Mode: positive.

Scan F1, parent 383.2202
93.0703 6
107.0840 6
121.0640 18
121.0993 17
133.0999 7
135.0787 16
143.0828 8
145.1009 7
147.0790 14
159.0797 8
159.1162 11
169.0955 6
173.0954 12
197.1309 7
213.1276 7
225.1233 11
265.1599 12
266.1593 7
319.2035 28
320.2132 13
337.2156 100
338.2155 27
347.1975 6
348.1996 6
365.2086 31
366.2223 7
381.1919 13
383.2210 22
Ion formula C24H31O4+; adduct and structure open. Likely class: Steroids and steroid derivatives. tR 272 s.
Assigned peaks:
- 93.0703 C7H9+
- 107.0840 C8H11+
- 121.0640 C8H9O+
- 133.0999 C10H13+
- 135.0787 C9H11O+
- 145.1009 C11H13+
- 147.0790 C10H11O+
- 159.0797 C11H11O+
- 159.1162 C12H15+
- 173.0954 C12H13O+
- 197.1309 C15H17+ (C9H14O4 lost)
- 319.2035 C23H27O+ (CH2O2 + H2O lost)
- 320.2132 C23H28O+•
- 337.2156 C23H29O2+ (CH2O2 lost)
- 347.1975 C24H27O2+ (2 H2O lost)
- 365.2086 C24H29O3+ (H2O lost)
- 383.2210 precursor

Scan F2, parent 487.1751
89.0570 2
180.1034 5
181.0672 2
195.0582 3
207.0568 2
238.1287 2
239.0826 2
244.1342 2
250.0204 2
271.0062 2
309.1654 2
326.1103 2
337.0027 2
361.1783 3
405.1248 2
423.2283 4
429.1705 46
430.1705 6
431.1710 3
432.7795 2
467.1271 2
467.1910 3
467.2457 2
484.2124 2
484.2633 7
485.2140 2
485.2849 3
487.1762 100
Level 4: C20H21F2N10O3+. tR 161 s.
Assigned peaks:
- 180.1034 C5H12F2N5+
- 207.0568 C7H9F2N2O3+
- 429.1705 C18H19F2N10O+ (C2H2O2 lost)
- 430.1705 C18H21FN9O3+ (C2FN lost)
- 431.1710 C19H21F2N8O2+ (CN2O lost)
- 487.1762 precursor

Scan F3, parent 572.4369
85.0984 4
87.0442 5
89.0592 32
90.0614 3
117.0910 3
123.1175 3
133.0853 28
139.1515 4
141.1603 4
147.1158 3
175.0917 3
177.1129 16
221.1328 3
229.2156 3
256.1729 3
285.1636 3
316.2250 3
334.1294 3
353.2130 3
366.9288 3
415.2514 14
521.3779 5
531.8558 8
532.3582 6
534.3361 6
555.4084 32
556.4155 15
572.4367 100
Ion formula C28H62NO10+; adduct and structure open. tR 353 s.
Assigned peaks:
- 87.0442 C4H7O2+
- 89.0592 C4H9O2+
- 117.0910 C6H13O2+
- 133.0853 C6H13O3+
- 147.1158 C11H15+
- 177.1129 C11H15NO+•
- 229.2156 C14H29O2+
- 415.2514 C18H39O10+ (C10H23N lost)
- 555.4084 C28H59O10+ (NH3 lost)
- 572.4367 precursor

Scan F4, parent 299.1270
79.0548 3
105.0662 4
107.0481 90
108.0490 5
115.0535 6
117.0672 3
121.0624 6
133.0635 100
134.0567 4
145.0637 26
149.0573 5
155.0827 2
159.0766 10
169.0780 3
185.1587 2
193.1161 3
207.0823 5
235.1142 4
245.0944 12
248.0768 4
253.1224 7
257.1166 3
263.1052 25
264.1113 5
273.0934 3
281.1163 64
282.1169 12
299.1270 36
Level 2: Enterolactone | C18H18O4 | [M+H]+ | O=C1OCC(Cc2cccc(O)c2)C1Cc1cccc(O)c1 Regioisomers cannot be ruled out by MS2. (Lignans, neolignans and related compounds > Furanoid lignans). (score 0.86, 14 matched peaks). tR 238 s.
Assigned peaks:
- 107.0481 C7H7O+ (C11H12O3 lost)
- 133.0635 C9H9O+ (C9H10O3 lost)
- 145.0637 C10H9O+ (C8H10O3 lost)
- 245.0944 C18H13O+ (3 H2O lost)
- 263.1052 C18H15O2+ (2 H2O lost)
- 281.1163 C18H17O3+ (H2O lost)
- 299.1270 precursor

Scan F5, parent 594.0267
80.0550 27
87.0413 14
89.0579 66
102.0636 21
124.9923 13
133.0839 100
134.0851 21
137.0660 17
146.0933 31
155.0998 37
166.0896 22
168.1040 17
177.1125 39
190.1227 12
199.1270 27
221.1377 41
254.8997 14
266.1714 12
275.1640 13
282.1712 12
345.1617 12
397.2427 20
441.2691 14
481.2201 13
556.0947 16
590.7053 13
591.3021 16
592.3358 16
No annotation. tR 234 s.

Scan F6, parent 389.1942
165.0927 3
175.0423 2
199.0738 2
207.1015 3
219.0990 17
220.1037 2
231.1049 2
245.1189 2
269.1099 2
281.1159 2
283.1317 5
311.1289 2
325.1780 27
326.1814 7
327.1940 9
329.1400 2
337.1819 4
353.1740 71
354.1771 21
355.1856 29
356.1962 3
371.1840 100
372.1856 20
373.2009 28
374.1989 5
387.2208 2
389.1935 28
Likely formula C22H28O6 ([M+H]+, ion C22H29O6+). tR 366 s.
Possible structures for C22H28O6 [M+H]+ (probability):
- C=C(C)C1CCC(C)=CC1c1c(O)cc(CCCCC(=O)O)c(C(=O)O)c1O (0.07)
- CCCCCc1cc2c(c(O)c1C(=O)O)C1C=C(C(=O)O)CCC1C(C)(C)O2 (in silico) (0.04)
- C=C(C)C1CCC(C(=O)O)=CC1c1c(O)cc(CCCCC)c(C(=O)O)c1O (in silico) (0.03)
- none of these (0.86)
Assigned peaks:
- 219.0990 C13H15O3+ (C9H14O3 lost)
- 283.1317 C18H19O3+ (C4H10O3 lost)
- 325.1780 C21H25O3+ (CH2O2 + H2O lost)
- 327.1940 C21H27O3+ (CH2O3 lost)
- 353.1740 C22H25O4+ (2 H2O lost)
- 371.1840 C22H27O5+ (H2O lost)
- 389.1935 precursor

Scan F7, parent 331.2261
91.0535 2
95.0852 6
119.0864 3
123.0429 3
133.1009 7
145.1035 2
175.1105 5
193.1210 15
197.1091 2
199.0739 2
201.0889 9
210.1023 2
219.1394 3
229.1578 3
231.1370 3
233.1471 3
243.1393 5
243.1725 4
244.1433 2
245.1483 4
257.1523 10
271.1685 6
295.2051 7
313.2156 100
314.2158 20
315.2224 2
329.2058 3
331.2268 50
Ion formula C21H31O3+; adduct and structure open. tR 354 s.
Assigned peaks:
- 95.0852 C7H11+
- 133.1009 C10H13+ (C11H18O3 lost)
- 175.1105 C12H15O+ (C9H16O2 lost)
- 193.1210 C12H17O2+ (C9H14O lost)
- 201.0889 C13H13O2+ (C8H18O lost)
- 257.1523 C17H21O2+ (C4H10O lost)
- 271.1685 C18H23O2+ (C3H8O lost)
- 295.2051 C21H27O+ (2 H2O lost)
- 313.2156 C21H29O2+ (H2O lost)
- 331.2268 precursor

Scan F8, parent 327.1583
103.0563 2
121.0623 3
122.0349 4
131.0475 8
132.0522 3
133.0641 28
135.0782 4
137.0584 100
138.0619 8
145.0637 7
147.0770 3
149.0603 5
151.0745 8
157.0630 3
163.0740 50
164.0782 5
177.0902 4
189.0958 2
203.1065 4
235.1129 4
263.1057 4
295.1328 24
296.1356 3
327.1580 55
Ion formula C20H23O4+; adduct and structure open. tR 196 s.
Possible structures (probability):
- Secoisolariciresinol, COc1cc(CC(CO)C(CO)Cc2ccc(O)c(OC)c2)ccc1O as [M+H-2H2O]+ (0.30)
- COc1ccc2c(c1)CC(C1COc3ccc(OC)cc3C1)CO2 as [M+H]+ (0.03)
- none of these (0.67)
Assigned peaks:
- 131.0475 C9H7O+ (C11H16O3 lost)
- 133.0641 C9H9O+ (C11H14O3 lost)
- 137.0584 C8H9O2+ (C12H14O2 lost)
- 145.0637 C10H9O+ (C10H14O3 lost)
- 151.0745 C9H11O2+ (C11H12O2 lost)
- 163.0740 C10H11O2+ (C10H12O2 lost)
- 263.1057 C18H15O2+ (C2H8O2 lost)
- 295.1328 C19H19O3+ (CH4O lost)
- 327.1580 precursor

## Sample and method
Organism or sample type: Homo sapiens
Instrument: maXis impact HD
Sample: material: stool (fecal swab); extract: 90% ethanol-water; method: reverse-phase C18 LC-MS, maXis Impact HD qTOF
Title: American Gut Phase 1 - Metabolomics
Repository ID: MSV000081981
